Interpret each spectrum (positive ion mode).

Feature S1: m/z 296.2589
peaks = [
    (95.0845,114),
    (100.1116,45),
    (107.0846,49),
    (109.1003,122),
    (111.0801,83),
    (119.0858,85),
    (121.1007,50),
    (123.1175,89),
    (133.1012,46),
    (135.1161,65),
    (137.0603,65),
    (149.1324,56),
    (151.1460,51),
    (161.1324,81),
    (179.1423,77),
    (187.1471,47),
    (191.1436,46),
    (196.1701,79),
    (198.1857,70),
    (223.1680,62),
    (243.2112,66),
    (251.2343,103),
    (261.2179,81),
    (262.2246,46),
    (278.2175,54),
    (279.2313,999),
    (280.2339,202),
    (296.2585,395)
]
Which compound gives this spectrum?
The ion is C18H34NO2+. It comes off at 4.9 min.
Peak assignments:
m/z 95.0845 C7H11+
m/z 100.1116 C6H14N+
m/z 107.0846 C8H11+
m/z 109.1003 C8H13+
m/z 111.0801 C7H11O+
m/z 119.0858 C9H11+
m/z 121.1007 C9H13+
m/z 123.1175 C9H15+
m/z 133.1012 C10H13+
m/z 135.1161 C10H15+
m/z 137.0603 C8H9O2+
m/z 149.1324 C11H17+
m/z 161.1324 C12H17+
m/z 179.1423 C12H19O+
m/z 196.1701 C12H22NO+
m/z 198.1857 C12H24NO+
m/z 223.1680 C14H23O2+
m/z 243.2112 C18H27+
m/z 279.2313 C18H31O2+
m/z 296.2585 precursor

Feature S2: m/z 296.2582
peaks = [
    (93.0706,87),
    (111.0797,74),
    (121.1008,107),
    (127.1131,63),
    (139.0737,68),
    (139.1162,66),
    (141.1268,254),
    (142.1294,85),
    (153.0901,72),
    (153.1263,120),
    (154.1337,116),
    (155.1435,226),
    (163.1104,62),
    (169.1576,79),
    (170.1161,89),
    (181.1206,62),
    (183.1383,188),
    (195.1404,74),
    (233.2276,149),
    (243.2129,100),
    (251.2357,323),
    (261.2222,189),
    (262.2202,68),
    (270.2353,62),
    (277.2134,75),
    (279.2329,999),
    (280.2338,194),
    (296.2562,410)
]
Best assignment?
The ion is C18H34NO2+. It comes off at 5.5 min.
Peak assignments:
m/z 93.0706 C7H9+
m/z 111.0797 C7H11O+
m/z 121.1008 C9H13+
m/z 141.1268 C9H17O+
m/z 153.0901 C9H13O2+
m/z 153.1263 C10H17O+
m/z 155.1435 C10H19O+
m/z 169.1576 C11H21O+
m/z 183.1383 C11H19O2+
m/z 233.2276 C17H29+
m/z 251.2357 C17H31O+
m/z 261.2222 C18H29O+
m/z 279.2329 C18H31O2+
m/z 296.2562 precursor

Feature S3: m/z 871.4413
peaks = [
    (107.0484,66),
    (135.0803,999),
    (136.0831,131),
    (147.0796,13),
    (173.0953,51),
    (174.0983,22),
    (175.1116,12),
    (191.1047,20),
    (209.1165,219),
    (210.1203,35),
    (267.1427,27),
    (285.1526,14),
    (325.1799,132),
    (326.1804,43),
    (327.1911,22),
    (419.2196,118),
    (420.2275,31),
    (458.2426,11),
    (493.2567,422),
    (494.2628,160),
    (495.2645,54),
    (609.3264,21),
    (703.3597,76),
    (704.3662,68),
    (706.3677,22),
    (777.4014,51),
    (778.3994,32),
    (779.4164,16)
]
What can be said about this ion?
Ion C54H63O10+, likely [M+H]+ of C54H62O10; structure open. Class: Benzene and substituted derivatives. It comes off at 7.0 min.
Peak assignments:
m/z 107.0484 C7H7O+
m/z 135.0803 C9H11O+
m/z 173.0953 C12H13O+
m/z 209.1165 C12H17O3+
m/z 325.1799 C21H25O3+
m/z 419.2196 C27H31O4+
m/z 493.2567 C30H37O6+
m/z 703.3597 C45H51O7+
m/z 777.4014 C48H57O9+
Structure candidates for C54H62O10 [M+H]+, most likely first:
CC(C)(c1ccc(O)cc1)c1ccc(OCC(O)COc2ccc(C(C)(C)c3ccc(OCC(O)COc4ccc(C(C)(C)c5ccc(OCC(O)CO)cc5)cc4)cc3)cc2)cc1 (in silico), p=19%
none of these, p=81%

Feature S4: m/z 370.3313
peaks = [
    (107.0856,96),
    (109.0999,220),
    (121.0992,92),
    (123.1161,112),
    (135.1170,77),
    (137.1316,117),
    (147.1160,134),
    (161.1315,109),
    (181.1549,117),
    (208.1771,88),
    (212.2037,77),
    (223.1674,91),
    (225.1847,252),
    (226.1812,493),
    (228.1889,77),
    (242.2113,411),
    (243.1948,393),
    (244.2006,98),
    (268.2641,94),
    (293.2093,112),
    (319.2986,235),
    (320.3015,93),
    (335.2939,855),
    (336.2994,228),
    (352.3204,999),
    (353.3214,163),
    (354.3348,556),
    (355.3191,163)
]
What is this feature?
Ion C22H44NO3+, likely [M+H]+ of C22H43NO3; structure open. It comes off at 5.9 min.
Peak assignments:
m/z 107.0856 C8H11+
m/z 123.1161 C9H15+
m/z 135.1170 C10H15+
m/z 137.1316 C10H17+
m/z 147.1160 C11H15+
m/z 161.1315 C12H17+
m/z 225.1847 C14H25O2+
m/z 226.1812 C13H24NO2+
m/z 242.2113 C14H28NO2+
m/z 243.1948 C14H27O3+
m/z 268.2641 C17H34NO+
m/z 335.2939 C22H39O2+
m/z 352.3204 C22H42NO2+

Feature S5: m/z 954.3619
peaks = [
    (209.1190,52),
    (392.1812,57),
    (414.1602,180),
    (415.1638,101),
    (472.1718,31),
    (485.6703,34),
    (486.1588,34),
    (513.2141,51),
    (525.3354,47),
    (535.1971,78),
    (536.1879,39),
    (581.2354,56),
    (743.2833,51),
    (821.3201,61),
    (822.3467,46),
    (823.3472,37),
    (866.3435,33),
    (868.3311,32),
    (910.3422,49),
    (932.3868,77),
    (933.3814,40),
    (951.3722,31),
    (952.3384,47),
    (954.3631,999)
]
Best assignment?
No confident match or formula. It comes off at 4.3 min.

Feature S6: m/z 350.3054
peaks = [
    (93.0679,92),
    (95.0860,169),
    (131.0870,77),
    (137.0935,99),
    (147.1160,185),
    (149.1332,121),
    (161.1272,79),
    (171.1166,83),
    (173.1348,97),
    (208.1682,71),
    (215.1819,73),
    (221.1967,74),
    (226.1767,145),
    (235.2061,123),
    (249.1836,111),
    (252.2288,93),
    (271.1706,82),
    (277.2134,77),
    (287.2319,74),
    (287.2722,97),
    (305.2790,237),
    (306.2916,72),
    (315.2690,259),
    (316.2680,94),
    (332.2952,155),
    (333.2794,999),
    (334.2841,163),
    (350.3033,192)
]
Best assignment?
The ion is C22H40NO2+. It comes off at 6.9 min.
Peak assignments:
m/z 95.0860 C7H11+
m/z 147.1160 C11H15+
m/z 149.1332 C11H17+
m/z 171.1166 C13H15+
m/z 208.1682 C13H22NO+
m/z 235.2061 C16H27O+
m/z 249.1836 C16H25O2+
m/z 287.2722 C21H35+
m/z 315.2690 C22H35O+
m/z 332.2952 C22H38NO+
m/z 333.2794 C22H37O2+
m/z 350.3033 precursor

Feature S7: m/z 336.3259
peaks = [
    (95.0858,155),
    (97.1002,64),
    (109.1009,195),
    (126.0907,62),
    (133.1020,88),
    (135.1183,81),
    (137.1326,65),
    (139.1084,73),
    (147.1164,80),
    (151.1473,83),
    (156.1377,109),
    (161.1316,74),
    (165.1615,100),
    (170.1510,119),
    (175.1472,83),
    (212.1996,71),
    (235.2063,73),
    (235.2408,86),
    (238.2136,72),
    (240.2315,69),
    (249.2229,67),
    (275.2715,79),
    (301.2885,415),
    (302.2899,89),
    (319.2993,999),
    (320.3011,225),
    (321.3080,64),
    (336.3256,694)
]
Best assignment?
Best ion formula, uncertain: C22H42NO+. It comes off at 7.4 min.
Peak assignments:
m/z 95.0858 C7H11+
m/z 97.1002 C7H13+
m/z 109.1009 C8H13+
m/z 126.0907 C7H12NO+
m/z 133.1020 C10H13+
m/z 137.1326 C10H17+
m/z 147.1164 C11H15+
m/z 151.1473 C11H19+
m/z 156.1377 C9H18NO+
m/z 161.1316 C12H17+
m/z 175.1472 C13H19+
m/z 212.1996 C13H26NO+
m/z 235.2063 C16H27O+
m/z 235.2408 C17H31+
m/z 240.2315 C15H30NO+
m/z 275.2715 C20H35+
m/z 301.2885 C22H37+
m/z 319.2993 C22H39O+
m/z 336.3256 precursor
Structure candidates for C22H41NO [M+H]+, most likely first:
N-pentylheptadeca-9,12-dienamide, CCCCC=CCC=CCCCCCCCC(=O)NCCCCC, p=20%
none of these, p=80%

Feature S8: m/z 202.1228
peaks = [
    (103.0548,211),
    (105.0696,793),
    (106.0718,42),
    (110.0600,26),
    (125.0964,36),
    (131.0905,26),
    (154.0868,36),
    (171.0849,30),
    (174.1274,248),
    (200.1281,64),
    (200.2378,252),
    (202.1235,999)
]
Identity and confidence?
The ion is C13H16NO+. It comes off at 3.1 min.
Peak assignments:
m/z 103.0548 C8H7+
m/z 105.0696 C8H9+
m/z 125.0964 C8H13O+
m/z 174.1274 C12H16N+
m/z 202.1235 precursor

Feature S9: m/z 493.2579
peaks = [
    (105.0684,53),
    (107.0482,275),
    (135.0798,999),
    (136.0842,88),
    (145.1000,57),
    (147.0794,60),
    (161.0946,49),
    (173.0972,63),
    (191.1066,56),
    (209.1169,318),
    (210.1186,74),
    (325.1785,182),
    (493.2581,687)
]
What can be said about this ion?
Ion C30H37O6+, likely [M+H]+ of C30H36O6; structure open. Class: Benzene and substituted derivatives. It comes off at 4.6 min.
Peak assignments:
m/z 107.0482 C7H7O+
m/z 135.0798 C9H11O+
m/z 147.0794 C10H11O+
m/z 173.0972 C12H13O+
m/z 191.1066 C12H15O2+
m/z 209.1169 C12H17O3+
m/z 325.1785 C21H25O3+
m/z 493.2581 precursor
Structure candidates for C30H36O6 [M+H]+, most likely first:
C=C(C)c1ccc(OCC(O)COc2ccc(C(C)(C)c3ccc(OCC(O)CO)cc3)cc2)cc1 (in silico), p=18%
none of these, p=82%

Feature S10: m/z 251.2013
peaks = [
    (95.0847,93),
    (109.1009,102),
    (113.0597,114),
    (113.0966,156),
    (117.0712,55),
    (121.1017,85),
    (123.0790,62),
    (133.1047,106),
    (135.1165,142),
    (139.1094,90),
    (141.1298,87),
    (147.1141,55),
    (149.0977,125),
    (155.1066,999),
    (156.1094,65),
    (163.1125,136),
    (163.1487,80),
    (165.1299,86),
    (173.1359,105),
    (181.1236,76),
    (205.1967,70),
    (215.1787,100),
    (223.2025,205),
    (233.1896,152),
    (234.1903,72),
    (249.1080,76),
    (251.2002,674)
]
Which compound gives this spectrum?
The ion is C16H27O2+. It comes off at 4.9 min.
Peak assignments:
m/z 95.0847 C7H11+
m/z 109.1009 C8H13+
m/z 113.0597 C6H9O2+
m/z 113.0966 C7H13O+
m/z 121.1017 C9H13+
m/z 135.1165 C10H15+
m/z 155.1066 C9H15O2+
m/z 163.1125 C11H15O+
m/z 163.1487 C12H19+
m/z 215.1787 C16H23+
m/z 233.1896 C16H25O+
m/z 251.2002 precursor

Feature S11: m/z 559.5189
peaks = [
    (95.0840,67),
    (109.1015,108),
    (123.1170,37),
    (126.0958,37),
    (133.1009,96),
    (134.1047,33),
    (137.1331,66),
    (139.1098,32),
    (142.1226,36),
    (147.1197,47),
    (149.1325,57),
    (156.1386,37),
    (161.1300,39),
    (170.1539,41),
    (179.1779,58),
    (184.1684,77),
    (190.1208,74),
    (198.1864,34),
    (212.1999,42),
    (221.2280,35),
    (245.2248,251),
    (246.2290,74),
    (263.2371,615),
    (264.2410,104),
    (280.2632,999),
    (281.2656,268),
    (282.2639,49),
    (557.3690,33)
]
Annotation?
The ion is C36H67N2O2+. It comes off at 7.1 min.
Peak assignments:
m/z 109.1015 C8H13+
m/z 133.1009 C10H13+
m/z 137.1331 C10H17+
m/z 149.1325 C11H17+
m/z 170.1539 C10H20NO+
m/z 184.1684 C11H22NO+
m/z 212.1999 C13H26NO+
m/z 245.2248 C18H29+
m/z 263.2371 C18H31O+
m/z 280.2632 C18H34NO+

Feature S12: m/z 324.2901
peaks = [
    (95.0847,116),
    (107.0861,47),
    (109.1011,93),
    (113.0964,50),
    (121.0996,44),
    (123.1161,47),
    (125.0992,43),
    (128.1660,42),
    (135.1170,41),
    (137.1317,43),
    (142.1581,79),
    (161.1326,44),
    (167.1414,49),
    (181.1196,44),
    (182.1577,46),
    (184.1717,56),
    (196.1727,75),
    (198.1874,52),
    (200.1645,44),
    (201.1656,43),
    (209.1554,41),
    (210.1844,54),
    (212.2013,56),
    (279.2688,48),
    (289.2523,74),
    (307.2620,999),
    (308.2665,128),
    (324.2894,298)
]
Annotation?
The ion is C20H38NO2+. It comes off at 6.4 min.
Peak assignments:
m/z 95.0847 C7H11+
m/z 107.0861 C8H11+
m/z 109.1011 C8H13+
m/z 113.0964 C7H13O+
m/z 123.1161 C9H15+
m/z 135.1170 C10H15+
m/z 137.1317 C10H17+
m/z 142.1581 C9H20N+
m/z 161.1326 C12H17+
m/z 200.1645 C11H22NO2+
m/z 210.1844 C13H24NO+
m/z 212.2013 C13H26NO+
m/z 279.2688 C19H35O+
m/z 289.2523 C20H33O+
m/z 307.2620 C20H35O2+
m/z 324.2894 precursor

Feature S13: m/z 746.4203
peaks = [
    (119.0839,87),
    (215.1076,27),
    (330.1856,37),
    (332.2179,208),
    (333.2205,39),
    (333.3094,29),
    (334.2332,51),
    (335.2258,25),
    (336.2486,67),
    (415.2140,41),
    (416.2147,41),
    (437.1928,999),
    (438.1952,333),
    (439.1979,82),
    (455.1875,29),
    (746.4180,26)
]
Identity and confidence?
No annotation. It comes off at 3.9 min.

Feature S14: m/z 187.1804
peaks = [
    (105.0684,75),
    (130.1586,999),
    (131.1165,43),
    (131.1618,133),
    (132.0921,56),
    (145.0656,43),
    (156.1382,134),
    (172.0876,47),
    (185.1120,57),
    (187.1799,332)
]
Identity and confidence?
Ion C10H23N2O+, likely [M+H]+ of C10H22N2O; structure open. Class: Organic carbonic acids and derivatives. It comes off at 3.2 min.
Peak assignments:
m/z 130.1586 C8H20N+
m/z 156.1382 C9H18NO+
m/z 187.1799 precursor
Structure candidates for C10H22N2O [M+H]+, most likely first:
1,1-dibutyl-3-methylurea, CCCCN(CCCC)C(=O)NC, p=14%
none of these, p=86%

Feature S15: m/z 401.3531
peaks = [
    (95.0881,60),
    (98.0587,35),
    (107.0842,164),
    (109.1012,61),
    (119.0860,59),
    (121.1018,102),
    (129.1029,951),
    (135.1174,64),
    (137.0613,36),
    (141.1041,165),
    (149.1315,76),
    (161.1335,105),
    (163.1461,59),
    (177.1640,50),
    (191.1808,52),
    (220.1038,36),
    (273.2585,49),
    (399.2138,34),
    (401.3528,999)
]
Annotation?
Ion C26H45N2O+, likely [M+H]+ of C26H44N2O; structure open. It comes off at 4.3 min.
Peak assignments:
m/z 109.1012 C8H13+
m/z 119.0860 C9H11+
m/z 121.1018 C9H13+
m/z 129.1029 C6H13N2O+
m/z 135.1174 C10H15+
m/z 149.1315 C11H17+
m/z 177.1640 C13H21+
m/z 273.2585 C20H33+
m/z 401.3528 precursor

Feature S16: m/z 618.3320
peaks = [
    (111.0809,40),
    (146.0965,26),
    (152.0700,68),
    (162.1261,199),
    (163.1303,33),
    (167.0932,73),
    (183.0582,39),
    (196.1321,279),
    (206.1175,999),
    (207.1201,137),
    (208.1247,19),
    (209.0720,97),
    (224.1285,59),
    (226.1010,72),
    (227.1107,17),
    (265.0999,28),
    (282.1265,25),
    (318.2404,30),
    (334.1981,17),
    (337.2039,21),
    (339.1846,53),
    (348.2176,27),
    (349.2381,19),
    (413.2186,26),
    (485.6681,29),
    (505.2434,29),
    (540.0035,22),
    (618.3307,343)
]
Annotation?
No annotation. It comes off at 4.9 min.

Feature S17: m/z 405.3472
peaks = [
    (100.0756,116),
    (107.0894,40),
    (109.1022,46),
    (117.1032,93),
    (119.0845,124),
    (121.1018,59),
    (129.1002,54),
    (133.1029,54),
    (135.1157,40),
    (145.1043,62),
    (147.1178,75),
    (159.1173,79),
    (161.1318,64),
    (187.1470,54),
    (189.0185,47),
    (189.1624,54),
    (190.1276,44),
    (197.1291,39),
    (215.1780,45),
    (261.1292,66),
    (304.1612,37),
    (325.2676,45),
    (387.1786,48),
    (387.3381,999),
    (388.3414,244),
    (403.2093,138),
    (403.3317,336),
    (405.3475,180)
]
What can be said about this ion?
Best ion formula, uncertain: C25H45N2O2+. It comes off at 3.1 min.
Peak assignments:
m/z 100.0756 C5H10NO+
m/z 117.1032 C5H13N2O+
m/z 119.0845 C9H11+
m/z 121.1018 C9H13+
m/z 135.1157 C10H15+
m/z 147.1178 C11H15+
m/z 159.1173 C12H15+
m/z 161.1318 C12H17+
m/z 187.1470 C14H19+
m/z 189.1624 C14H21+
m/z 215.1780 C16H23+
m/z 387.3381 C25H43N2O+
m/z 405.3475 precursor

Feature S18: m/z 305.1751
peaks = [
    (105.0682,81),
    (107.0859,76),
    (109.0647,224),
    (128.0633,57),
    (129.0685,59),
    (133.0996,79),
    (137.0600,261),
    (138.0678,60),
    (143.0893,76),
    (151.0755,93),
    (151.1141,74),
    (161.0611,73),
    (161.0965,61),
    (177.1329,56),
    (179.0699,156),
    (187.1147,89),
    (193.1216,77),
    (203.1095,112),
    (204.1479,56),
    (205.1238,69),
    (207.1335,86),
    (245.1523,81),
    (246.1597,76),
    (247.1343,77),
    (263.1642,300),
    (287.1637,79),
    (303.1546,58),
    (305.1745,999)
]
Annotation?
The ion is C18H25O4+. It comes off at 3.2 min.
Peak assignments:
m/z 107.0859 C8H11+
m/z 109.0647 C7H9O+
m/z 137.0600 C8H9O2+
m/z 138.0678 C8H10O2+•
m/z 151.0755 C9H11O2+
m/z 161.0965 C11H13O+
m/z 179.0699 C10H11O3+
m/z 193.1216 C12H17O2+
m/z 245.1523 C16H21O2+
m/z 246.1597 C16H22O2+•
m/z 247.1343 C15H19O3+
m/z 263.1642 C16H23O3+
m/z 287.1637 C18H23O3+
m/z 305.1745 precursor

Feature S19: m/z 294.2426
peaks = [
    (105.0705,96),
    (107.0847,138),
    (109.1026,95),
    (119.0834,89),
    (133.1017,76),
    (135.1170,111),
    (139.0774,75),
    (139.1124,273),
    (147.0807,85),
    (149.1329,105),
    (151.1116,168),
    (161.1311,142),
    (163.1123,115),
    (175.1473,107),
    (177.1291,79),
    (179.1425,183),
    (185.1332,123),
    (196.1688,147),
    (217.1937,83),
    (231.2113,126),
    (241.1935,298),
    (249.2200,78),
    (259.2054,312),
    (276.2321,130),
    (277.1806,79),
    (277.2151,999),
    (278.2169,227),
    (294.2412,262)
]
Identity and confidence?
The ion is C18H32NO2+. It comes off at 4.5 min.
Peak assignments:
m/z 105.0705 C8H9+
m/z 107.0847 C8H11+
m/z 133.1017 C10H13+
m/z 135.1170 C10H15+
m/z 139.1124 C9H15O+
m/z 147.0807 C10H11O+
m/z 149.1329 C11H17+
m/z 151.1116 C10H15O+
m/z 163.1123 C11H15O+
m/z 175.1473 C13H19+
m/z 179.1425 C12H19O+
m/z 196.1688 C12H22NO+
m/z 217.1937 C16H25+
m/z 231.2113 C17H27+
m/z 241.1935 C18H25+
m/z 249.2200 C17H29O+
m/z 259.2054 C18H27O+
m/z 276.2321 C18H30NO+
m/z 277.2151 C18H29O2+
m/z 294.2412 precursor

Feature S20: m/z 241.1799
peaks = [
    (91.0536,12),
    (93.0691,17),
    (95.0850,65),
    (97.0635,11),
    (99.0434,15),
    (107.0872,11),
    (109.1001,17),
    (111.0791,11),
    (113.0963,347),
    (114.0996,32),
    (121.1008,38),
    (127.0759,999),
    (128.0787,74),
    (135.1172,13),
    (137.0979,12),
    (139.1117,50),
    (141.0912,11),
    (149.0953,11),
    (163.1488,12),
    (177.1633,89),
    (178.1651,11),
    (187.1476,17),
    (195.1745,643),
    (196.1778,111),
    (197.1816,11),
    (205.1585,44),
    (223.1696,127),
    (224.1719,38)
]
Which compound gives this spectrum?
Best ion formula, uncertain: C14H25O3+. It comes off at 3.7 min.
Peak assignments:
m/z 95.0850 C7H11+
m/z 113.0963 C7H13O+
m/z 127.0759 C7H11O2+
m/z 139.1117 C9H15O+
m/z 177.1633 C13H21+
m/z 195.1745 C13H23O+
m/z 205.1585 C14H21O+
m/z 223.1696 C14H23O2+

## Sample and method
Sample origin: Cyanobacteria
Instrument: maXis
Study: Cyanobacteria Plate 32 33 34
